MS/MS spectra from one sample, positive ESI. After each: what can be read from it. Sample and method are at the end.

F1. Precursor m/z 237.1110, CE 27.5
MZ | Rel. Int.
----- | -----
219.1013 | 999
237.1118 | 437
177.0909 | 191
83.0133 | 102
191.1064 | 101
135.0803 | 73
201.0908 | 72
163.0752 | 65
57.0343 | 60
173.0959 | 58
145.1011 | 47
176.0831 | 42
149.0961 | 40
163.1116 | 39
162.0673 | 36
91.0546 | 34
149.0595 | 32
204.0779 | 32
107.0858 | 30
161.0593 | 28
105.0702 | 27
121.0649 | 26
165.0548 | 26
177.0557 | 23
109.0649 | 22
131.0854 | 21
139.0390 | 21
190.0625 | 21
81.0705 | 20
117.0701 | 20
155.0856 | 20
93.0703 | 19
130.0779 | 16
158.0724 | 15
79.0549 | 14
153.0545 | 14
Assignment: C13H17O4+; most likely C13H16O4 as [M+H]+. No structure assigned.
Fragment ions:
- 57.0343: C3H5O+ (loss of C10H12O3)
- 83.0133: C4H3O2+ (loss of C9H14O2)
- 135.0803: C9H11O+ (loss of C4H6O3)
- 145.1011: C11H13+ (loss of C2H4O4)
- 149.0961: C10H13O+ (loss of C3H4O3)
- 163.0752: C10H11O2+ (loss of C3H6O2)
- 173.0959: C12H13O+ (loss of CH2O2 + H2O)
- 177.0909: C11H13O2+ (loss of C2H4O2)
- 191.1064: C12H15O2+ (loss of CH2O2)
- 201.0908: C13H13O2+ (loss of 2 H2O)
- 219.1013: C13H15O3+ (loss of H2O)
- 237.1118: precursor

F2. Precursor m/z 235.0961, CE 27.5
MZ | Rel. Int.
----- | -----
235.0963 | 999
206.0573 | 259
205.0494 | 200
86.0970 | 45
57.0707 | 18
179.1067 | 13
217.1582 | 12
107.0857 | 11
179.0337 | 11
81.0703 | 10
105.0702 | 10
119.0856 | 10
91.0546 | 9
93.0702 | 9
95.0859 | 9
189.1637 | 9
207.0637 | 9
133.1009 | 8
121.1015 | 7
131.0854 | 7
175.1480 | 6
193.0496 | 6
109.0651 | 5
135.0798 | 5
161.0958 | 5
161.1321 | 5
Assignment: Not annotated.

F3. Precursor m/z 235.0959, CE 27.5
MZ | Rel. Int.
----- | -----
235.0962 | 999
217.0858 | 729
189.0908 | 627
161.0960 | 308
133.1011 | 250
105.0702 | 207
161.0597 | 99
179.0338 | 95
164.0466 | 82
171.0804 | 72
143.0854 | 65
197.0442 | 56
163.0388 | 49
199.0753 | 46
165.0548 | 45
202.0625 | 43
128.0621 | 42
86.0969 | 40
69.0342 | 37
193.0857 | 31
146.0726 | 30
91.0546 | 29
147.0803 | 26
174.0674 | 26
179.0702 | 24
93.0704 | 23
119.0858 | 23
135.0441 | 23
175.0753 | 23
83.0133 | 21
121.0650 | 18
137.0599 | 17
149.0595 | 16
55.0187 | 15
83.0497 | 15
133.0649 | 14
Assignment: C13H15O4+; most likely C13H14O4 as [M+H]+. No structure assigned.
Fragment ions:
- 69.0342: C4H5O+ (loss of C9H10O3)
- 105.0702: C8H9+ (loss of C5H6O4)
- 133.1011: C10H13+ (loss of C3H2O4)
- 143.0854: C11H11+ (loss of C2H4O4)
- 161.0597: C10H9O2+ (loss of C3H6O2)
- 161.0960: C11H13O+ (loss of C2H2O3)
- 163.0388: C9H7O3+ (loss of C4H8O)
- 164.0466: C9H8O3+•
- 165.0548: C9H9O3+ (loss of C4H6O)
- 171.0804: C12H11O+ (loss of CH2O2 + H2O)
- 179.0338: C9H7O4+ (loss of C4H8)
- 189.0908: C12H13O2+ (loss of CH2O2)
- 193.0857: C11H13O3+ (loss of C2H2O)
- 199.0753: C13H11O2+ (loss of 2 H2O)
- 217.0858: C13H13O3+ (loss of H2O)
- 235.0962: precursor

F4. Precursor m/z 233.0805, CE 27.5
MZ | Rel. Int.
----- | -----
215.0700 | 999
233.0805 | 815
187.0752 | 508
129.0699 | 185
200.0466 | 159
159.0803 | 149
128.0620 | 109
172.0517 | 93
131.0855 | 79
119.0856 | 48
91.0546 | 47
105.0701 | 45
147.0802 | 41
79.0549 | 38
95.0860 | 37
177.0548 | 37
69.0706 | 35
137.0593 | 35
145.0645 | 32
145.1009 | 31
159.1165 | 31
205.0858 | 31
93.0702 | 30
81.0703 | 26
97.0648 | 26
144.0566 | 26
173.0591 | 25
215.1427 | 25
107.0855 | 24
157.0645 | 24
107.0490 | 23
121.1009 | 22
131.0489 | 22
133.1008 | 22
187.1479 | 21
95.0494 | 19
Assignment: The ion is C13H13O4+.
Fragment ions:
- 91.0546: C7H7+ (loss of C6H6O4)
- 105.0701: C8H9+ (loss of C5H4O4)
- 119.0856: C9H11+ (loss of C4H2O4)
- 128.0620: C10H8+•
- 129.0699: C10H9+ (loss of C3H4O4)
- 131.0855: C10H11+ (loss of C3H2O4)
- 147.0802: C10H11O+ (loss of C3H2O3)
- 159.0803: C11H11O+ (loss of C2H2O3)
- 187.0752: C12H11O2+ (loss of CH2O2)
- 200.0466: C12H8O3+•
- 215.0700: C13H11O3+ (loss of H2O)
- 233.0805: precursor

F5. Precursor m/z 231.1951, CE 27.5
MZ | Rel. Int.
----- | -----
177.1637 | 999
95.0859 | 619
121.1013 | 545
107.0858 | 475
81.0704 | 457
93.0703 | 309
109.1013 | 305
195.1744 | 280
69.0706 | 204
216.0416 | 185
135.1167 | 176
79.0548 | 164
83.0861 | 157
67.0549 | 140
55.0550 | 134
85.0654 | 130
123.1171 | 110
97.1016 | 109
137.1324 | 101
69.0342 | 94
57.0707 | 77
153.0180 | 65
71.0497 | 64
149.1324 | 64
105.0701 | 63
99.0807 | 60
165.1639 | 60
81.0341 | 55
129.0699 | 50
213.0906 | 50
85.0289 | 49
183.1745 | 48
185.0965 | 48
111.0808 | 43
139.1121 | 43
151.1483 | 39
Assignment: C13H27O3+; most likely C13H26O3 as [M+H]+. No structure assigned.
Fragment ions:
- 55.0550: C4H7+ (loss of C9H20O3)
- 57.0707: C4H9+ (loss of C9H18O3)
- 67.0549: C5H7+ (loss of C8H20O3)
- 69.0342: C4H5O+ (loss of C9H22O2)
- 69.0706: C5H9+ (loss of C8H18O3)
- 71.0497: C4H7O+ (loss of C9H20O2)
- 79.0548: C6H7+ (loss of C7H20O3)
- 81.0341: C5H5O+ (loss of C8H22O2)
- 81.0704: C6H9+ (loss of C7H18O3)
- 83.0861: C6H11+ (loss of C7H16O3)
- 85.0289: C4H5O2+ (loss of C9H22O)
- 85.0654: C5H9O+ (loss of C8H18O2)
- 93.0703: C7H9+ (loss of C6H18O3)
- 95.0859: C7H11+ (loss of C6H16O3)
- 97.1016: C7H13+ (loss of C6H14O3)
- 99.0807: C6H11O+ (loss of C7H16O2)
- 105.0701: C8H9+ (loss of C5H18O3)
- 107.0858: C8H11+ (loss of C5H16O3)
- 109.1013: C8H13+ (loss of C5H14O3)
- 111.0808: C7H11O+ (loss of C6H16O2)
- 121.1013: C9H13+ (loss of C4H14O3)
- 123.1171: C9H15+ (loss of C4H12O3)
- 135.1167: C10H15+ (loss of C3H12O3)
- 137.1324: C10H17+ (loss of C3H10O3)
- 149.1324: C11H17+ (loss of C2H10O3)
- 165.1639: C12H21+ (loss of CH6O3)
- 177.1637: C13H21+ (loss of 3 H2O)
- 183.1745: C12H23O+ (loss of CH4O2)
- 195.1744: C13H23O+ (loss of 2 H2O)

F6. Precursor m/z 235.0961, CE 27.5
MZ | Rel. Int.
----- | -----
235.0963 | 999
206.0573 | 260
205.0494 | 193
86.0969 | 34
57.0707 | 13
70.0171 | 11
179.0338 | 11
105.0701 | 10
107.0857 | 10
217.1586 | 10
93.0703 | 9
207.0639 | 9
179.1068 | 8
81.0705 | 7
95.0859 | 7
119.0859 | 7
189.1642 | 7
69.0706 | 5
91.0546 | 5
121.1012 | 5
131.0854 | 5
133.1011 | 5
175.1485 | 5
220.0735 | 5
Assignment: Unknown.

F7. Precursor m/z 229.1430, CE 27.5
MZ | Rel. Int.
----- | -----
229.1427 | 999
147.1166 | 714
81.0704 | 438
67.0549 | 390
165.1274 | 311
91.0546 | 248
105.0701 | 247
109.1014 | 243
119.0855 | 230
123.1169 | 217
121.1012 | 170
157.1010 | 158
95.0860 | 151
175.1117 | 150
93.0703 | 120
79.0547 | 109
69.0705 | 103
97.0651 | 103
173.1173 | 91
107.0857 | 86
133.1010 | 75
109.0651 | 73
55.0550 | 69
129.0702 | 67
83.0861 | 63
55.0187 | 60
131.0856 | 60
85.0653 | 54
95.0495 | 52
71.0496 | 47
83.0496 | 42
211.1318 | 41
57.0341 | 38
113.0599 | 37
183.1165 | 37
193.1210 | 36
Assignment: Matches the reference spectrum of FA 12:2;O2: C12H20O4, ion [M+H]+. Only the carbons, unsaturation and extra oxygens of the chain are known. Belongs to fatty acid.
Fragment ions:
- 55.0187: C3H3O+ (loss of C9H18O3)
- 55.0550: C4H7+ (loss of C8H14O4)
- 57.0341: C3H5O+ (loss of C9H16O3)
- 67.0549: C5H7+ (loss of C7H14O4)
- 69.0705: C5H9+ (loss of C7H12O4)
- 71.0496: C4H7O+ (loss of C8H14O3)
- 79.0547: C6H7+ (loss of C6H14O4)
- 81.0704: C6H9+ (loss of C6H12O4)
- 83.0496: C5H7O+ (loss of C7H14O3)
- 83.0861: C6H11+ (loss of C6H10O4)
- 85.0653: C5H9O+ (loss of C7H12O3)
- 91.0546: C7H7+ (loss of C5H14O4)
- 93.0703: C7H9+ (loss of C5H12O4)
- 95.0495: C6H7O+ (loss of C6H14O3)
- 95.0860: C7H11+ (loss of C5H10O4)
- 97.0651: C6H9O+ (loss of C6H12O3)
- 105.0701: C8H9+ (loss of C4H12O4)
- 107.0857: C8H11+ (loss of C4H10O4)
- 109.0651: C7H9O+ (loss of C5H12O3)
- 109.1014: C8H13+ (loss of C4H8O4)
- 113.0599: C6H9O2+ (loss of C6H12O2)
- 119.0855: C9H11+ (loss of C3H10O4)
- 121.1012: C9H13+ (loss of C3H8O4)
- 123.1169: C9H15+ (loss of C3H6O4)
- 129.0702: C10H9+ (loss of C2H12O4)
- 131.0856: C10H11+ (loss of C2H10O4)
- 133.1010: C10H13+ (loss of C2H8O4)
- 147.1166: C11H15+ (loss of CH6O4)
- 157.1010: C12H13+ (loss of H8O4)
- 165.1274: C11H17O+ (loss of CH2O2 + H2O)
- 175.1117: C12H15O+ (loss of 3 H2O)
- 229.1427: precursor

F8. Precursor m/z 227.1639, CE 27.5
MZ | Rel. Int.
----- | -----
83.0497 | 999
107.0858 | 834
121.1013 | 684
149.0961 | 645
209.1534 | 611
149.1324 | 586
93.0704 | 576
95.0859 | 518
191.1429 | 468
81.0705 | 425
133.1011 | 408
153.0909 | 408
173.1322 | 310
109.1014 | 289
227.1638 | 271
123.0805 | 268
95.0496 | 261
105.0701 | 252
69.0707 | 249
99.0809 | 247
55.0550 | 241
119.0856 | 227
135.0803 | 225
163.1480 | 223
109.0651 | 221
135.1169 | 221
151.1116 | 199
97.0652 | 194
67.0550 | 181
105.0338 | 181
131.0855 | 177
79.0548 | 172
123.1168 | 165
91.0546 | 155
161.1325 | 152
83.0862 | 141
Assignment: C13H23O3+; most likely C13H22O3 as [M+H]+. No structure assigned.
Fragment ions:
- 55.0550: C4H7+ (loss of C9H16O3)
- 67.0550: C5H7+ (loss of C8H16O3)
- 69.0707: C5H9+ (loss of C8H14O3)
- 79.0548: C6H7+ (loss of C7H16O3)
- 81.0705: C6H9+ (loss of C7H14O3)
- 83.0497: C5H7O+ (loss of C8H16O2)
- 83.0862: C6H11+ (loss of C7H12O3)
- 91.0546: C7H7+ (loss of C6H16O3)
- 93.0704: C7H9+ (loss of C6H14O3)
- 95.0496: C6H7O+ (loss of C7H16O2)
- 95.0859: C7H11+ (loss of C6H12O3)
- 97.0652: C6H9O+ (loss of C7H14O2)
- 99.0809: C6H11O+ (loss of C7H12O2)
- 105.0338: C7H5O+ (loss of C6H18O2)
- 105.0701: C8H9+ (loss of C5H14O3)
- 107.0858: C8H11+ (loss of C5H12O3)
- 109.0651: C7H9O+ (loss of C6H14O2)
- 109.1014: C8H13+ (loss of C5H10O3)
- 119.0856: C9H11+ (loss of C4H12O3)
- 121.1013: C9H13+ (loss of C4H10O3)
- 123.0805: C8H11O+ (loss of C5H12O2)
- 123.1168: C9H15+ (loss of C4H8O3)
- 131.0855: C10H11+ (loss of C3H12O3)
- 133.1011: C10H13+ (loss of C3H10O3)
- 135.1169: C10H15+ (loss of C3H8O3)
- 149.0961: C10H13O+ (loss of C3H10O2)
- 149.1324: C11H17+ (loss of C2H6O3)
- 151.1116: C10H15O+ (loss of C3H8O2)
- 153.0909: C9H13O2+ (loss of C4H10O)
- 161.1325: C12H17+ (loss of CH6O3)
- 163.1480: C12H19+ (loss of CH2O2 + H2O)
- 173.1322: C13H17+ (loss of 3 H2O)
- 191.1429: C13H19O+ (loss of 2 H2O)
- 209.1534: C13H21O2+ (loss of H2O)
- 227.1638: precursor

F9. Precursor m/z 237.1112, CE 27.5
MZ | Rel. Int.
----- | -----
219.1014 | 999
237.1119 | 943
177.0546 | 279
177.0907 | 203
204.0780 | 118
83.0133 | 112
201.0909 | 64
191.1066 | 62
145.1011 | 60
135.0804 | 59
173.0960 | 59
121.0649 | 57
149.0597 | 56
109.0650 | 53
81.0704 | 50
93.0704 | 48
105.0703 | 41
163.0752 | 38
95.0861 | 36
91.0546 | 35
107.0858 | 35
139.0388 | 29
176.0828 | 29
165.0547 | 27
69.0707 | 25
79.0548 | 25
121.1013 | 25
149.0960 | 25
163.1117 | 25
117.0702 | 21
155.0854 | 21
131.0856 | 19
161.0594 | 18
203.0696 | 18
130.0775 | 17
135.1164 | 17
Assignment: C13H17O4+; most likely C13H16O4 as [M+H]+. No structure assigned.
Fragment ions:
- 81.0704: C6H9+ (loss of C7H8O4)
- 83.0133: C4H3O2+ (loss of C9H14O2)
- 93.0704: C7H9+ (loss of C6H8O4)
- 105.0703: C8H9+ (loss of C5H8O4)
- 109.0650: C7H9O+ (loss of C6H8O3)
- 121.0649: C8H9O+ (loss of C5H8O3)
- 135.0804: C9H11O+ (loss of C4H6O3)
- 145.1011: C11H13+ (loss of C2H4O4)
- 149.0597: C9H9O2+ (loss of C4H8O2)
- 173.0960: C12H13O+ (loss of CH2O2 + H2O)
- 177.0546: C10H9O3+ (loss of C3H8O)
- 177.0907: C11H13O2+ (loss of C2H4O2)
- 191.1066: C12H15O2+ (loss of CH2O2)
- 201.0909: C13H13O2+ (loss of 2 H2O)
- 204.0780: C12H12O3+•
- 219.1014: C13H15O3+ (loss of H2O)
- 237.1119: precursor

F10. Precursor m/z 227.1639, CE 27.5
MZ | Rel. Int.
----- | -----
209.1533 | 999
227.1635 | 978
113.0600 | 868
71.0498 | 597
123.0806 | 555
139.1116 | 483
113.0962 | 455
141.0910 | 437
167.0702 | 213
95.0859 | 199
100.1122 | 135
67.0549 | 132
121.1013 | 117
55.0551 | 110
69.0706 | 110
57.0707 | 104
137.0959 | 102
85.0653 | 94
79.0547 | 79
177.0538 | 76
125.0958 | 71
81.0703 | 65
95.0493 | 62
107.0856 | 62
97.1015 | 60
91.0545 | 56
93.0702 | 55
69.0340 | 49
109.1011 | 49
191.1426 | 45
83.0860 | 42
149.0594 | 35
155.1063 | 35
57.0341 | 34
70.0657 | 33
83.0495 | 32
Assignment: The ion is C13H23O3+.
Fragment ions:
- 55.0551: C4H7+ (loss of C9H16O3)
- 57.0707: C4H9+ (loss of C9H14O3)
- 67.0549: C5H7+ (loss of C8H16O3)
- 69.0340: C4H5O+ (loss of C9H18O2)
- 69.0706: C5H9+ (loss of C8H14O3)
- 71.0498: C4H7O+ (loss of C9H16O2)
- 79.0547: C6H7+ (loss of C7H16O3)
- 81.0703: C6H9+ (loss of C7H14O3)
- 83.0860: C6H11+ (loss of C7H12O3)
- 85.0653: C5H9O+ (loss of C8H14O2)
- 91.0545: C7H7+ (loss of C6H16O3)
- 93.0702: C7H9+ (loss of C6H14O3)
- 95.0493: C6H7O+ (loss of C7H16O2)
- 95.0859: C7H11+ (loss of C6H12O3)
- 97.1015: C7H13+ (loss of C6H10O3)
- 107.0856: C8H11+ (loss of C5H12O3)
- 109.1011: C8H13+ (loss of C5H10O3)
- 113.0600: C6H9O2+ (loss of C7H14O)
- 113.0962: C7H13O+ (loss of C6H10O2)
- 121.1013: C9H13+ (loss of C4H10O3)
- 123.0806: C8H11O+ (loss of C5H12O2)
- 125.0958: C8H13O+ (loss of C5H10O2)
- 137.0959: C9H13O+ (loss of C4H10O2)
- 139.1116: C9H15O+ (loss of C4H8O2)
- 141.0910: C8H13O2+ (loss of C5H10O)
- 191.1426: C13H19O+ (loss of 2 H2O)
- 209.1533: C13H21O2+ (loss of H2O)
- 227.1635: precursor

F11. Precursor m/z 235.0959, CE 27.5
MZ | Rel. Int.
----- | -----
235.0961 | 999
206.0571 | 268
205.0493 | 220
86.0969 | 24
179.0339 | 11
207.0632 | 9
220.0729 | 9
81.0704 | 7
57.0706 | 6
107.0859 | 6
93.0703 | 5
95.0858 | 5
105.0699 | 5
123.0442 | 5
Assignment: The ion is C13H15O4+.
Fragment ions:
- 179.0339: C9H7O4+ (loss of C4H8)
- 205.0493: C11H9O4+ (loss of C2H6)
- 206.0571: C11H10O4+•
- 235.0961: precursor

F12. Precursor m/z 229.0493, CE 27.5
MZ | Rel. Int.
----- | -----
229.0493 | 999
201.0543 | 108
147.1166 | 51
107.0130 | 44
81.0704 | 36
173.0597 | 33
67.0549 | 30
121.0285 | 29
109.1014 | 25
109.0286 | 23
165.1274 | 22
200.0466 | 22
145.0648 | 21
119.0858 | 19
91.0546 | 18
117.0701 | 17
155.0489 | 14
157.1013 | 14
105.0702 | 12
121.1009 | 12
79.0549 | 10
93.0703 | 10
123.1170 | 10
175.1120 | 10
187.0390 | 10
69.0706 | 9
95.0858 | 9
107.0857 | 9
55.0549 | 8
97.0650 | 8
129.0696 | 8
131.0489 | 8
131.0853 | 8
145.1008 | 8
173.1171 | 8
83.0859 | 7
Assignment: C13H9O4+; most likely C13H8O4 as [M+H]+. No structure assigned.
Fragment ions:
- 109.0286: C6H5O2+ (loss of C7H4O2)
- 121.0285: C7H5O2+ (loss of C6H4O2)
- 129.0696: C10H9+ (loss of C3O4)
- 131.0489: C9H7O+ (loss of C4H2O3)
- 145.0648: C10H9O+ (loss of C3O3)
- 155.0489: C11H7O+ (loss of C2H2O3)
- 173.0597: C11H9O2+ (loss of C2O2)
- 187.0390: C11H7O3+ (loss of C2H2O)
- 200.0466: C12H8O3+•
- 201.0543: C12H9O3+ (loss of CO)
- 229.0493: precursor

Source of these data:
Species named by the depositors: Hypericum longistylum
MS platform: Q Exactive
Data set: Reference metabolome of Hypericum longistylum, several tissues, redundant spectra removed
